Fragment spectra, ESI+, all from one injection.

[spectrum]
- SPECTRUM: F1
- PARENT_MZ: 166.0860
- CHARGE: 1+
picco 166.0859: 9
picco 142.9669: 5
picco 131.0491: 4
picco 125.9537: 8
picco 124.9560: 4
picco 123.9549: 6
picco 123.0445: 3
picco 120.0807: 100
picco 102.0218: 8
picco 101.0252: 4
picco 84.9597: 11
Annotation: Likely formula C9H11NO2 ([M+H]+, ion C9H12NO2+). Confidence 1.00. It comes off at 2.3 min.
Peak formulas, by exact mass: 120.0807: C8H10N+ loss of CH2O2; 166.0859: precursor

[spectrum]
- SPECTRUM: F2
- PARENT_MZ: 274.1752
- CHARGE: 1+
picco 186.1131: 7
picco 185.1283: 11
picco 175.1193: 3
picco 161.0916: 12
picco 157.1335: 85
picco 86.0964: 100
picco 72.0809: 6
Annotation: Likely formula C12H23N3O4 ([M+H]+, ion C12H24N3O4+). Confidence 0.97. It comes off at 2.3 min.
Peak formulas, by exact mass: 72.0809: C4H10N+; 86.0964: C5H12N+ loss of C7H12N2O4; 157.1335: C8H17N2O+ loss of C4H7NO3; 161.0916: C6H13N2O3+ loss of C6H11NO; 185.1283: C9H17N2O2+ loss of C3H7NO2; 186.1131: C9H16NO3+ loss of C3H8N2O
Candidates for C12H23N3O4 [M+H]+, with the chance of each: Ile-Ala-Ala, CCC(C)C(N)C(=O)NC(C)C(=O)NC(C)C(=O)O (15%); Leu-Ala-Ala, CC(C)CC(N)C(=O)NC(C)C(=O)NC(C)C(=O)O (11%); none of these (74%)

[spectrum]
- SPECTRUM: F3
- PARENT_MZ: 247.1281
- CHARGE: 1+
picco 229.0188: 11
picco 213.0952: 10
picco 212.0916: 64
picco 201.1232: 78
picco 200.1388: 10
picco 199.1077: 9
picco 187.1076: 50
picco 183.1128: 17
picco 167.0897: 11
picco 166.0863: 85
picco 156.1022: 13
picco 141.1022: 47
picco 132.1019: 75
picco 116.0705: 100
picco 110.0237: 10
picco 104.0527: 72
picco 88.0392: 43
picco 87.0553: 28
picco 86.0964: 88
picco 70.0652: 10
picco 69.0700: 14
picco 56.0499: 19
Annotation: The ion is C10H19N2O5+. Likely class: Carboxylic acids and derivatives. Confidence 1.00. It comes off at 2.4 min.
Peak formulas, by exact mass: 56.0499: C3H6N+ loss of C7H13NO5; 69.0700: C5H9+ loss of C5H10N2O5; 70.0652: C4H8N+ loss of C6H11NO5; 86.0964: C5H12N+ loss of C5H7NO5; 87.0553: C3H7N2O+ loss of C7H12O4; 88.0392: C3H6NO2+ loss of C7H13NO3; 110.0237: C5H4NO2+ loss of C5H15NO3; 116.0705: C5H10NO2+ loss of C5H9NO3; 132.1019: C6H14NO2+ loss of C4H5NO3; 141.1022: C7H13N2O+ loss of C3H6O4; 156.1022: C8H14NO2+ loss of C2H5NO3; 166.0863: C9H12NO2+ loss of CH7NO3; 183.1128: C9H15N2O2+ loss of CH2O2 + H2O; 187.1076: C8H15N2O3+ loss of C2H4O2; 199.1077: C9H15N2O3+ loss of CH4O2; 201.1232: C9H17N2O3+ loss of CH2O2; 212.0916: C10H14NO4+ loss of H2O + NH3

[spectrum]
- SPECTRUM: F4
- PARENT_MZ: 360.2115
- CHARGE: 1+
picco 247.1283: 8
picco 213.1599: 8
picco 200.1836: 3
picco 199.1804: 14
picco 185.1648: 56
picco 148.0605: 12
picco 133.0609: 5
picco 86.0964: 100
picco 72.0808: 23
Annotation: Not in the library, but it fragments like Leucylvaline (CC(C)CC(N)C(=O)NC(C(=O)O)C(C)C) offset by +129.0426 = +C5H7NO3. So [M+H]+ of C16H29N3O6. The formula is firmer than the structure. It comes off at 2.4 min.
Peak formulas, by exact mass: 72.0808: C4H10N+; 86.0964: C5H12N+; 185.1648: C10H21N2O+ loss of C6H9NO5; 247.1283: C10H19N2O5+ loss of C6H11NO

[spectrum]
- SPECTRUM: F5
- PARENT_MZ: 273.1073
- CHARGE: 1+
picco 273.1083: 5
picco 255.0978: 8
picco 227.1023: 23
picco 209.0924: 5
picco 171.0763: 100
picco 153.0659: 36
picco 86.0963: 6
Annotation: Likely formula C11H16N2O6 ([M+H]+, ion C11H17N2O6+). Confidence 0.97. It comes off at 2.4 min.
Peak formulas, by exact mass: 86.0963: C5H12N+ loss of C6H5NO6; 153.0659: C7H9N2O2+ loss of C4H8O4; 171.0763: C7H11N2O3+ loss of C4H6O3; 209.0924: C10H13N2O3+ loss of CH2O2 + H2O; 227.1023: C10H15N2O4+ loss of CH2O2; 255.0978: C11H15N2O5+ loss of H2O; 273.1083: precursor

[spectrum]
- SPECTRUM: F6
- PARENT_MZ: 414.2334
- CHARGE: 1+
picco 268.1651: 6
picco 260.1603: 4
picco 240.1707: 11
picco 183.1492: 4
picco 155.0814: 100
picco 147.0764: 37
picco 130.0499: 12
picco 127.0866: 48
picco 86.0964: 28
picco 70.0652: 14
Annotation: Likely formula C18H31N5O6 ([M+H]+, ion C18H32N5O6+). Likely class: Polypeptides. Confidence 0.98. It comes off at 2.4 min.
Peak formulas, by exact mass: 70.0652: C4H8N+; 86.0964: C5H12N+; 127.0866: C6H11N2O+; 130.0499: C5H8NO3+; 147.0764: C5H11N2O3+; 155.0814: C7H11N2O2+; 240.1707: C12H22N3O2+ loss of C6H10N2O4; 268.1651: C13H22N3O3+ loss of C5H10N2O3
Candidates for C18H31N5O6 [M+H]+, with the chance of each: CC(C)CC(NC(=O)C1CCCN1C(=O)CN)C(=O)NC(CCC(N)=O)C(=O)O (in silico) (13%); CCC(C)C(NC(=O)C1CCCN1C(=O)CN)C(=O)NC(CCC(N)=O)C(=O)O (in silico) (4%); none of these (83%)

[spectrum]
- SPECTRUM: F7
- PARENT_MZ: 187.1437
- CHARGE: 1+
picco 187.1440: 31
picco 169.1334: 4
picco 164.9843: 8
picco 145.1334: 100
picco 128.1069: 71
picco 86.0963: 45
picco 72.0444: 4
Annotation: Putatively N-(5-acetamidopentyl)acetamide (C9H18N2O2, [M+H]+): CC(=O)NCCCCCNC(C)=O. It comes off at 2.5 min.
Peak formulas, by exact mass: 72.0444: C3H6NO+ loss of C6H13NO; 86.0963: C5H12N+ loss of C4H7NO2; 128.1069: C7H14NO+ loss of C2H5NO; 145.1334: C7H17N2O+ loss of C2H2O; 169.1334: C9H17N2O+ loss of H2O; 187.1440: precursor

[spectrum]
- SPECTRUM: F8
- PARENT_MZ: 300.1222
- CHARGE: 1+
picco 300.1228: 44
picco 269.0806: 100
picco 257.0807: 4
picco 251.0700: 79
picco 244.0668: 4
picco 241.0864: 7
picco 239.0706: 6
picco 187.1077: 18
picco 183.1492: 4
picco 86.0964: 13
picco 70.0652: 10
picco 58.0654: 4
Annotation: Likely formula C17H17NO4 ([M+H]+, ion C17H18NO4+). Confidence 0.88. It comes off at 2.5 min.
Peak formulas, by exact mass: 58.0654: C3H8N+; 70.0652: C4H8N+; 86.0964: C5H12N+; 239.0706: C15H11O3+ loss of C2H7NO; 241.0864: C15H13O3+ loss of C2H5NO; 251.0700: C16H11O3+ loss of CH7NO; 257.0807: C15H13O4+ loss of C2H5N; 269.0806: C16H13O4+ loss of CH5N; 300.1228: precursor
Candidates for C17H17NO4 [M+H]+, with the chance of each: CN1CCc2cc(O)c(O)c3c2C1Cc1cc(O)c(O)cc1-3 (27%); CN1CCc2cc(O)c(O)c3c2C1Cc1ccc(O)c(O)c1-3 (in silico) (6%); none of these (67%)

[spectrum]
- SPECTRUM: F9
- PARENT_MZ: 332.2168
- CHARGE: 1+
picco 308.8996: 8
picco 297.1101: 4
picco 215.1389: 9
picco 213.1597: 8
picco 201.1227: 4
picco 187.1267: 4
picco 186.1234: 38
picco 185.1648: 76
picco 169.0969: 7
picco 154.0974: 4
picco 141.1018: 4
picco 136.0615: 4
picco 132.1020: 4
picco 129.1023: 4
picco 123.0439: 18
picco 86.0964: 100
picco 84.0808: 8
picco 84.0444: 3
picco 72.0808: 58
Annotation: Likely formula C15H29N3O5 ([M+H]+, ion C15H30N3O5+). Confidence 0.94. It comes off at 2.5 min.
Peak formulas, by exact mass: 72.0808: C4H10N+; 84.0808: C5H10N+; 86.0964: C5H12N+; 123.0439: C7H7O2+; 141.1018: C7H13N2O+ loss of C8H17NO4; 154.0974: C7H12N3O+ loss of C8H18O4; 169.0969: C8H13N2O2+ loss of C7H17NO3; 185.1648: C10H21N2O+ loss of C5H9NO4; 186.1234: C8H16N3O2+ loss of C7H14O3; 213.1597: C11H21N2O2+ loss of C4H9NO3; 215.1389: C10H19N2O3+ loss of C5H11NO2
Candidates for C15H29N3O5 [M+H]+, with the chance of each: Leu-Val-Thr, CC(C)CC(N)C(=O)NC(C(=O)NC(C(=O)O)C(C)O)C(C)C (8%); Ile-Val-Thr, CCC(C)C(N)C(=O)NC(C(=O)NC(C(=O)O)C(C)O)C(C)C (3%); none of these (89%)

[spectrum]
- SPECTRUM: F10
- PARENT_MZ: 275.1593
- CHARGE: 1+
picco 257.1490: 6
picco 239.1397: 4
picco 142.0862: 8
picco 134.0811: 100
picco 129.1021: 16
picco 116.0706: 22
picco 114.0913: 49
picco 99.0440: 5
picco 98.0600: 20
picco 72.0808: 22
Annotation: Likely formula C12H22N2O5 ([M+H]+, ion C12H23N2O5+). Confidence 0.99. It comes off at 2.5 min.
Peak formulas, by exact mass: 72.0808: C4H10N+; 98.0600: C5H8NO+ loss of C7H15NO4; 99.0440: C5H7O2+ loss of C7H16N2O3; 114.0913: C6H12NO+ loss of C6H11NO4; 116.0706: C5H10NO2+ loss of C7H13NO3; 129.1021: C6H13N2O+ loss of C6H10O4; 134.0811: C5H12NO3+ loss of C7H11NO2; 142.0862: C7H12NO2+ loss of C5H11NO3; 239.1397: C12H19N2O3+ loss of 2 H2O; 257.1490: C12H21N2O4+ loss of H2O
Candidates for C12H22N2O5 [M+H]+, with the chance of each: CC(=O)NC(C(=O)NCC(C)(O)CC(=O)O)C(C)C (49%); none of these (51%)

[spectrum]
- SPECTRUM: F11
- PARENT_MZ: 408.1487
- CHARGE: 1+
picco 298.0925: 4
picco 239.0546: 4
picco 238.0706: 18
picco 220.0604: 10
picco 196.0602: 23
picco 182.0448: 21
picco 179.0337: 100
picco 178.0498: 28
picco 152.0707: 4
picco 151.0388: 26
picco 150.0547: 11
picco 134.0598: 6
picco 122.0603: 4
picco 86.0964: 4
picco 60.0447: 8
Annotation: The ion is C16H26NO11+. Likely class: Organooxygen compounds. Confidence 0.99. It comes off at 2.6 min.
Peak formulas, by exact mass: 60.0447: C2H6NO+; 86.0964: C5H12N+; 134.0598: C8H8NO+; 150.0547: C8H8NO2+; 151.0388: C8H7O3+; 178.0498: C9H8NO3+; 179.0337: C9H7O4+; 182.0448: C8H8NO4+; 196.0602: C9H10NO4+; 220.0604: C11H10NO4+ loss of C5H16O7

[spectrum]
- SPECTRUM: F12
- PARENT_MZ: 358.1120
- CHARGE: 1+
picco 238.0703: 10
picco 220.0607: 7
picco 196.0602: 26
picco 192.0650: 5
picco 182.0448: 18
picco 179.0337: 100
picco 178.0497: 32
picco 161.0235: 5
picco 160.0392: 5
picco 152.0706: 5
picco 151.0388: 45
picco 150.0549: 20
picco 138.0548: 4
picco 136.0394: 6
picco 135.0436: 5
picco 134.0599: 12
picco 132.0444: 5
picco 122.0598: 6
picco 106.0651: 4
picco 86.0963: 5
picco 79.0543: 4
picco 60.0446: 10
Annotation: The ion is C15H20NO9+. Confidence 1.00. It comes off at 2.6 min.
Peak formulas, by exact mass: 60.0446: C2H6NO+; 86.0963: C5H12N+; 122.0598: C7H8NO+; 132.0444: C8H6NO+; 134.0599: C8H8NO+; 135.0436: C8H7O2+; 136.0394: C7H6NO2+; 150.0549: C8H8NO2+; 151.0388: C8H7O3+; 152.0706: C8H10NO2+; 160.0392: C9H6NO2+ loss of C6H14O7; 161.0235: C9H5O3+ loss of C6H15NO6; 178.0497: C9H8NO3+ loss of C6H12O6; 179.0337: C9H7O4+ loss of C6H13NO5; 182.0448: C8H8NO4+ loss of C7H12O5; 192.0650: C10H10NO3+ loss of C5H10O6; 196.0602: C9H10NO4+ loss of C6H10O5; 220.0607: C11H10NO4+ loss of C4H10O5; 238.0703: C11H12NO5+ loss of C4H8O4

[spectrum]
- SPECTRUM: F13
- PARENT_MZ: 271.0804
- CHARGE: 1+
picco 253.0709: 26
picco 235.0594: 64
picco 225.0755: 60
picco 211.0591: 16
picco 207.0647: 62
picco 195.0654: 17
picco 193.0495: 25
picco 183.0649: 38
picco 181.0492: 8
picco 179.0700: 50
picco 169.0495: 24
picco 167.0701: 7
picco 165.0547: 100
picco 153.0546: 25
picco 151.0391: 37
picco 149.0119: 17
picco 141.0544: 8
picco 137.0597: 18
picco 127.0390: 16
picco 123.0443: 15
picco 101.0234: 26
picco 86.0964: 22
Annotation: C12H15O7+ fits the precursor and fragments; [M+H]+ of C12H14O7. Structure not assigned. It comes off at 2.6 min.
Peak formulas, by exact mass: 101.0234: C4H5O3+ loss of C8H10O4; 123.0443: C7H7O2+ loss of C5H8O5; 127.0390: C6H7O3+ loss of C6H8O4; 137.0597: C8H9O2+ loss of C4H6O5; 141.0544: C7H9O3+ loss of C5H6O4; 151.0391: C8H7O3+ loss of C4H8O4; 153.0546: C8H9O3+ loss of C4H6O4; 165.0547: C9H9O3+ loss of C3H6O4; 167.0701: C9H11O3+ loss of C3H4O4; 169.0495: C8H9O4+ loss of C4H6O3; 179.0700: C10H11O3+ loss of C2H4O4; 181.0492: C9H9O4+ loss of C3H6O3; 183.0649: C9H11O4+ loss of C3H4O3; 193.0495: C10H9O4+ loss of C2H6O3; 195.0654: C10H11O4+ loss of C2H4O3; 207.0647: C11H11O4+ loss of CH2O2 + H2O; 211.0591: C10H11O5+ loss of C2H4O2; 225.0755: C11H13O5+ loss of CH2O2; 235.0594: C12H11O5+ loss of 2 H2O; 253.0709: C12H13O6+ loss of H2O

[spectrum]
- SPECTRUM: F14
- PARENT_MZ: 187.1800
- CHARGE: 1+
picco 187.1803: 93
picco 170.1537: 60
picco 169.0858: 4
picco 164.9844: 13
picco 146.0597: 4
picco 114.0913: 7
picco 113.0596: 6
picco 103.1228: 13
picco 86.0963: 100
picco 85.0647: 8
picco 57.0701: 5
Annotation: Likely formula C10H22N2O ([M+H]+, ion C10H23N2O+). Likely class: Carboximidic acids and derivatives. Confidence 0.99. It comes off at 2.7 min.
Peak formulas, by exact mass: 57.0701: C4H9+ loss of C6H14N2O; 85.0647: C5H9O+ loss of C5H14N2; 86.0963: C5H12N+ loss of C5H11NO; 103.1228: C5H15N2+ loss of C5H8O; 114.0913: C6H12NO+ loss of C4H11N; 170.1537: C10H20NO+ loss of NH3; 187.1803: precursor

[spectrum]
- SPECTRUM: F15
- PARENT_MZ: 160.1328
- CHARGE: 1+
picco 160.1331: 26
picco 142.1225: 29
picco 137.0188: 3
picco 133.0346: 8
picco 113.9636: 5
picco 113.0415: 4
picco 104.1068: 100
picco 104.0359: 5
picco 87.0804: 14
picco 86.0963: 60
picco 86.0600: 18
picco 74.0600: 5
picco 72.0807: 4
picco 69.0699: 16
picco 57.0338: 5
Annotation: The ion is C8H18NO2+. Confidence 1.00. It comes off at 2.7 min.
Peak formulas, by exact mass: 57.0338: C3H5O+ loss of C5H13NO; 69.0699: C5H9+ loss of C3H9NO2; 74.0600: C3H8NO+ loss of C5H10O; 86.0600: C4H8NO+ loss of C4H10O; 86.0963: C5H12N+ loss of C3H6O2; 87.0804: C5H11O+ loss of C3H7NO; 104.1068: C5H14NO+ loss of C3H4O; 142.1225: C8H16NO+ loss of H2O; 160.1331: precursor

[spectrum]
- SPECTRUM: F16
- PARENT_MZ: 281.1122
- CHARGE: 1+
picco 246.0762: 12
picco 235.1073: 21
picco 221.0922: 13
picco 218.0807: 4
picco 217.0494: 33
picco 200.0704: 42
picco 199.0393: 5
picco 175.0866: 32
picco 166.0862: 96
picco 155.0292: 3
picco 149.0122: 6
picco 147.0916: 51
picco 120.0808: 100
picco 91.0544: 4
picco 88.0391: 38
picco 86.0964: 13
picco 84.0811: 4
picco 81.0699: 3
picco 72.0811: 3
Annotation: C13H16N2O5, [M+H]+: Asp-Phe or an isomer (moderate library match). NC(CC(=O)O)C(=O)NC(Cc1ccccc1)C(=O)O. It comes off at 2.7 min.
Peak formulas, by exact mass: 88.0391: C3H6NO2+ loss of C10H11NO3; 91.0544: C7H7+ loss of C6H10N2O5; 120.0808: C8H10N+ loss of C5H7NO5; 166.0862: C9H12NO2+ loss of C4H5NO3; 175.0866: C10H11N2O+ loss of C3H6O4; 200.0704: C12H10NO2+ loss of CH7NO3; 218.0807: C12H12NO3+ loss of CH5NO2; 221.0922: C11H13N2O3+ loss of C2H4O2; 235.1073: C12H15N2O3+ loss of CH2O2; 246.0762: C13H12NO4+ loss of H2O + NH3

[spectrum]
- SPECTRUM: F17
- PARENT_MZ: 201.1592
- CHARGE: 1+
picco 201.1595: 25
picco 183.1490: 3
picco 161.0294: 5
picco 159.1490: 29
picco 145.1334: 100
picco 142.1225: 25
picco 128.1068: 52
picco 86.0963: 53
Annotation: [M+H]+ of C10H20N2O2; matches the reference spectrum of CCC(=O)NCCCCCNC(C)=O. No standard was run, so an isomer is possible. It comes off at 2.8 min.
Peak formulas, by exact mass: 86.0963: C5H12N+ loss of C5H9NO2; 128.1068: C7H14NO+ loss of C3H7NO; 142.1225: C8H16NO+ loss of C2H5NO; 145.1334: C7H17N2O+ loss of C3H4O; 159.1490: C8H19N2O+ loss of C2H2O; 183.1490: C10H19N2O+ loss of H2O; 201.1595: precursor

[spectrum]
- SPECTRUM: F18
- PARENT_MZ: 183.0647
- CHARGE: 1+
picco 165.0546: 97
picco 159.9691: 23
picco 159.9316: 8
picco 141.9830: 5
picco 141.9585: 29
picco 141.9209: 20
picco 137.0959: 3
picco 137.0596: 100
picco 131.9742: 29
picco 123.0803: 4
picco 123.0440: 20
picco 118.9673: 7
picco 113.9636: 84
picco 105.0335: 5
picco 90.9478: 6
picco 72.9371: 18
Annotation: Likely formula C9H10O4 ([M+H]+, ion C9H11O4+). Confidence 0.95. It comes off at 2.8 min.
Peak formulas, by exact mass: 105.0335: C7H5O+ loss of C2H6O3; 123.0440: C7H7O2+ loss of C2H4O2; 137.0596: C8H9O2+ loss of CH2O2; 165.0546: C9H9O3+ loss of H2O
Candidates for C9H10O4 [M+H]+, with the chance of each: 3,5-Dihydroxyphenylpropionoic acid, O=C(O)CCc1cc(O)cc(O)c1 (31%); Dictyofuran A, Cc1cc2c(o1)CC(O)C(O)C2=O (5%); Cc1cc(CCC(=O)O)oc(=O)c1 (in silico) (3%); none of these (61%)

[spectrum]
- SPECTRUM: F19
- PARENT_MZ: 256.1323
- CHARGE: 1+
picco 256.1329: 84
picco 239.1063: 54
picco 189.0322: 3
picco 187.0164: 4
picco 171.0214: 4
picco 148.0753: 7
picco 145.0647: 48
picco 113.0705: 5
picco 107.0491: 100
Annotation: The ion is C16H18NO2+. Likely class: Isoquinolines and derivatives. Confidence 1.00. It comes off at 2.9 min.
Peak formulas, by exact mass: 107.0491: C7H7O+ loss of C9H11NO; 145.0647: C10H9O+ loss of C6H9NO; 148.0753: C9H10NO+ loss of C7H8O; 239.1063: C16H15O2+ loss of NH3; 256.1329: precursor

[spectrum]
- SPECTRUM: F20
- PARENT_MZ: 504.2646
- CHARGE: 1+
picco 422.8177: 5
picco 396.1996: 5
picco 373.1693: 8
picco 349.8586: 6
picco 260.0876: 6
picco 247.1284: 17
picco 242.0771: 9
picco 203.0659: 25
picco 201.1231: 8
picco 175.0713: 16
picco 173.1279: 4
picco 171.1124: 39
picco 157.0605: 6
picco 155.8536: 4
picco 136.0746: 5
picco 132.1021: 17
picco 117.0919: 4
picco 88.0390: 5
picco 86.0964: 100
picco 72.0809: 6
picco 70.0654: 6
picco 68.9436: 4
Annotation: Likely formula C21H37N5O9 ([M+H]+, ion C21H38N5O9+). Confidence 0.99. It comes off at 2.9 min.
Peak formulas, by exact mass: 70.0654: C4H8N+; 72.0809: C4H10N+; 86.0964: C5H12N+; 88.0390: C3H6NO2+; 132.1021: C6H14NO2+; 157.0605: C6H9N2O3+; 171.1124: C8H15N2O2+; 173.1279: C8H17N2O2+; 175.0713: C6H11N2O4+; 201.1231: C9H17N2O3+; 203.0659: C7H11N2O5+; 242.0771: C9H12N3O5+; 247.1284: C10H19N2O5+; 260.0876: C9H14N3O6+

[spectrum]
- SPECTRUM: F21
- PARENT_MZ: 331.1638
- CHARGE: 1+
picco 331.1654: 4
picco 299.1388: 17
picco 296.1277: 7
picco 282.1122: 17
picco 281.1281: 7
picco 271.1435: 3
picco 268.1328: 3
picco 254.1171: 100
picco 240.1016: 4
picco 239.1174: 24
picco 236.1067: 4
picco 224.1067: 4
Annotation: Likely formula C18H22N2O4 ([M+H]+, ion C18H23N2O4+). Confidence 0.81. It comes off at 2.9 min.
Peak formulas, by exact mass: 224.1067: C15H14NO+ loss of C3H9NO3; 236.1067: C16H14NO+ loss of C2H9NO3; 239.1174: C15H15N2O+ loss of C3H8O3; 240.1016: C15H14NO2+ loss of C3H9NO2; 254.1171: C16H16NO2+ loss of C2H7NO2; 281.1281: C17H17N2O2+ loss of CH6O2; 282.1122: C17H16NO3+ loss of CH7NO; 296.1277: C18H18NO3+ loss of H2O + NH3; 299.1388: C17H19N2O3+ loss of CH4O; 331.1654: precursor

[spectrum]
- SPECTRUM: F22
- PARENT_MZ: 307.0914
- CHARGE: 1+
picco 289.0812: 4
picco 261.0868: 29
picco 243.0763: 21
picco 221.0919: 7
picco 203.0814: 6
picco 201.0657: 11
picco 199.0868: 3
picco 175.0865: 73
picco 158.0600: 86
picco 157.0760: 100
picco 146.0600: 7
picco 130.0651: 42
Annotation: Likely formula C14H14N2O6 ([M+H]+, ion C14H15N2O6+). Confidence 0.98. It comes off at 3.0 min.
Peak formulas, by exact mass: 130.0651: C9H8N+ loss of C5H7NO6; 146.0600: C9H8NO+ loss of C5H7NO5; 157.0760: C10H9N2+ loss of C4H6O6; 158.0600: C10H8NO+ loss of C4H7NO5; 175.0865: C10H11N2O+ loss of C4H4O5; 201.0657: C11H9N2O2+ loss of C3H6O4; 203.0814: C11H11N2O2+ loss of C3H4O4; 221.0919: C11H13N2O3+ loss of C3H2O3; 243.0763: C13H11N2O3+ loss of CH2O2 + H2O; 261.0868: C13H13N2O4+ loss of CH2O2

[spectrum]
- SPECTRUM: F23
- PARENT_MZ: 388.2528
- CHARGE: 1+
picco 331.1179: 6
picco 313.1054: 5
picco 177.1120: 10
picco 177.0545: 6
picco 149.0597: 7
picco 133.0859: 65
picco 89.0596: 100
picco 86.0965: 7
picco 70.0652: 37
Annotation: The ion is C16H38NO9+. Likely class: Organooxygen compounds. Confidence 0.99. It comes off at 3.0 min.
Peak formulas, by exact mass: 89.0596: C4H9O2+; 133.0859: C6H13O3+; 149.0597: C9H9O2+; 177.0545: C10H9O3+; 177.1120: C8H17O4+

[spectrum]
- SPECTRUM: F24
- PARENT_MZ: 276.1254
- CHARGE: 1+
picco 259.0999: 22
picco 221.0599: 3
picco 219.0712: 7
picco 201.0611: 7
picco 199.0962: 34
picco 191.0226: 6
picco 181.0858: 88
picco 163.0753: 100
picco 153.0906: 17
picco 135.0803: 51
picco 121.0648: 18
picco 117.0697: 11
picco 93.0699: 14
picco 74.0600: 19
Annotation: The ion is C12H22NO4S+. Confidence 0.99. It comes off at 3.0 min.
Peak formulas, by exact mass: 93.0699: C7H9+ loss of C5H13NO4S; 117.0697: C9H9+ loss of C3H13NO4S; 121.0648: C8H9O+ loss of C4H13NO3S; 135.0803: C9H11O+ loss of C3H11NO3S; 153.0906: C9H13O2+ loss of C3H9NO2S; 163.0753: C10H11O2+ loss of C2H11NO2S; 181.0858: C10H13O3+ loss of C2H9NOS; 199.0962: C10H15O4+ loss of C2H7NS; 259.0999: C12H19O4S+ loss of NH3

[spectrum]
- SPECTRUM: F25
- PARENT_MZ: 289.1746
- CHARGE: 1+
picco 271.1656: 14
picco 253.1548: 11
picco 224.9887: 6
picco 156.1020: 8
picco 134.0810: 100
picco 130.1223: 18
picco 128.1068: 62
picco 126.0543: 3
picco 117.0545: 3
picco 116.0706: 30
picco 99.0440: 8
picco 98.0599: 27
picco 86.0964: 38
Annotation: Likely formula C13H24N2O5 ([M+H]+, ion C13H25N2O5+). Likely class: Carboxylic acids and derivatives. Confidence 0.98. It comes off at 3.0 min.
Peak formulas, by exact mass: 86.0964: C5H12N+; 98.0599: C5H8NO+ loss of C8H17NO4; 99.0440: C5H7O2+ loss of C8H18N2O3; 116.0706: C5H10NO2+ loss of C8H15NO3; 128.1068: C7H14NO+ loss of C6H11NO4; 130.1223: C7H16NO+ loss of C6H9NO4; 134.0810: C5H12NO3+ loss of C8H13NO2; 156.1020: C8H14NO2+ loss of C5H11NO3; 253.1548: C13H21N2O3+ loss of 2 H2O; 271.1656: C13H23N2O4+ loss of H2O

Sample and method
Organism or sample type: Varecia variegata
MS platform: Q Exactive
Preparation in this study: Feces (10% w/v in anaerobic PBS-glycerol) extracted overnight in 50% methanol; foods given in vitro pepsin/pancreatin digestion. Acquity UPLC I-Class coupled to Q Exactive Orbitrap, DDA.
Method: LC-MS/MS, Q Exactive, DDA
Extract: 50% methanol
Material: feces
Study: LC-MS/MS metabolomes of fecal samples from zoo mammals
